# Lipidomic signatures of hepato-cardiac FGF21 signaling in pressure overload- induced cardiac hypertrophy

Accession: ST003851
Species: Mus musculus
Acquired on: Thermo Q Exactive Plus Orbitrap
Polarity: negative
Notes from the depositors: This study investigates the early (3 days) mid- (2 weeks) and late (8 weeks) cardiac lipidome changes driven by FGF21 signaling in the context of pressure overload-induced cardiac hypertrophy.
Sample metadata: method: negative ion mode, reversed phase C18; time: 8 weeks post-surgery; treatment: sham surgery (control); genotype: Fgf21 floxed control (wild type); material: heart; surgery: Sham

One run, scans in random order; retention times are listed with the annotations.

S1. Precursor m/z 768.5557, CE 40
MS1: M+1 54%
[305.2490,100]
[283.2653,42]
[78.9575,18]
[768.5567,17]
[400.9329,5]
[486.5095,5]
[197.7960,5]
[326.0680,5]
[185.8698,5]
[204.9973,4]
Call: Likely formula C43H80NO8P ([M-H]-, ion C43H79NO8P-). Class: Glycerophospholipids. Estimated probability 0.97. RT = 10.1 min.
Peak formulas, by exact mass: m/z 305.2490 C20H33O2-; m/z 768.5567 C43H79NO8P- precursor

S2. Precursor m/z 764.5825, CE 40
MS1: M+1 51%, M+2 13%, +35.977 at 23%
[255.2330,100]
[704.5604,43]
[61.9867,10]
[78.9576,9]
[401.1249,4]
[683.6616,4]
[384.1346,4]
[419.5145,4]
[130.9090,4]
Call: The ion is C41H83NO9P-. Class: Glycerophospholipids. Estimated probability 0.99. RT = 9.5 min.
Peak formulas, by exact mass: m/z 255.2330 C16H31O2-; m/z 704.5604 C39H79NO7P-

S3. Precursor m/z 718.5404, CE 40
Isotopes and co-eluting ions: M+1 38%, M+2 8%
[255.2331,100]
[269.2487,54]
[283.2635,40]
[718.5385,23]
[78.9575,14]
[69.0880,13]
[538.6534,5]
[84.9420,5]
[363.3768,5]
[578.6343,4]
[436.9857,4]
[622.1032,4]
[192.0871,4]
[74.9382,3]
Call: Likely formula C39H78NO8P ([M-H]-, ion C39H77NO8P-). Class: Glycerophospholipids. Estimated probability 0.96. RT = 11.5 min.
Peak formulas, by exact mass: m/z 255.2331 C16H31O2-; m/z 269.2487 C17H33O2-; m/z 283.2635 C18H35O2-; m/z 718.5385 C39H77NO8P- precursor
Structure candidates for C39H78NO8P [M-H]-, most likely first: CCCCCCCCCCCCCCCCC(=O)OC(COC(=O)CCCCCCCCCCCCCCC)COP(=O)(O)OCCNC (in silico), p=0.07; CCCCCCCCCCCCCCCCC(=O)OCC(COP(=O)(O)OCCNC)OC(=O)CCCCCCCCCCCCCCC (in silico), p=0.06; other, p=0.87

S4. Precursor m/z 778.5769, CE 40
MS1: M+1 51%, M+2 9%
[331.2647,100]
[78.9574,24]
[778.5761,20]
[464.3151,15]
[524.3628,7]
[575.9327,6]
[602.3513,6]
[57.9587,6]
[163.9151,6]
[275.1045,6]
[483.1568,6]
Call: Likely formula C45H82NO7P ([M-H]-, ion C45H81NO7P-). Class: Glycerophospholipids. Estimated probability 0.95. RT = 12.5 min.
Peak formulas, by exact mass: m/z 275.1045 C12H20O5P-; m/z 331.2647 C22H35O2-; m/z 464.3151 C23H47NO6P-; m/z 778.5761 C45H81NO7P- precursor

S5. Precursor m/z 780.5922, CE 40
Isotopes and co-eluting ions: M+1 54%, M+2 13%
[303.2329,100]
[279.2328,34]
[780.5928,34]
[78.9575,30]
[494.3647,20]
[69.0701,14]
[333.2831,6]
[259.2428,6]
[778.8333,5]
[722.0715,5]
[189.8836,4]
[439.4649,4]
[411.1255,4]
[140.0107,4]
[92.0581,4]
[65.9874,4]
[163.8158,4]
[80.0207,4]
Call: Lipid PE O-40:4 (C45H84NO7P, [M-H]-); chains and positions are not fixed. Estimated probability 0.95. RT = 13.3 min.
Peak formulas, by exact mass: m/z 69.0701 C5H9-; m/z 259.2428 C19H31-; m/z 279.2328 C18H31O2-; m/z 303.2329 C20H31O2-; m/z 780.5928 C45H83NO7P- precursor

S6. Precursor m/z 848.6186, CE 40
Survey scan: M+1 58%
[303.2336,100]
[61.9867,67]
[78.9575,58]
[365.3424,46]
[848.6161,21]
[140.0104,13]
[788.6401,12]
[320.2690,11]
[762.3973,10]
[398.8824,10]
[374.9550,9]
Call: phosphatidylethanolamine; PE 20:4_24:1; C49H88NO8P; [M-H]-. RT = 13.5 min.
Peak formulas, by exact mass: m/z 140.0104 C6H4O4-•; m/z 303.2336 C20H31O2-; m/z 365.3424 C24H45O2-; m/z 848.6161 C49H87NO8P- precursor

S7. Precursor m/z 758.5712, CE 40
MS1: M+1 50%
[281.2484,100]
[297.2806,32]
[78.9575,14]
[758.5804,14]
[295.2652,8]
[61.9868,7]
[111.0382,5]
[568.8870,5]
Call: Likely formula C42H82NO8P ([M-H]-, ion C42H81NO8P-). Class: Glycerophospholipids. Estimated probability 0.96. RT = 13.1 min.
Peak formulas, by exact mass: m/z 281.2484 C18H33O2-; m/z 297.2806 C19H37O2-

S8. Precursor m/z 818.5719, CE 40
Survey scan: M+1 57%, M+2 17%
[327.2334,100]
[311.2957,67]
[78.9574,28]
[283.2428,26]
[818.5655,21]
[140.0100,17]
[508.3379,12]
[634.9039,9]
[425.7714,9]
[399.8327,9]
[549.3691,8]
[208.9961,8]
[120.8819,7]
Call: Likely formula C47H82NO8P ([M-H]-, ion C47H81NO8P-). Class: Glycerophospholipids. Estimated probability 0.98. RT = 11.1 min.
Peak formulas, by exact mass: m/z 283.2428 C21H31-; m/z 311.2957 C20H39O2-; m/z 327.2334 C22H31O2-; m/z 818.5655 C47H81NO8P- precursor
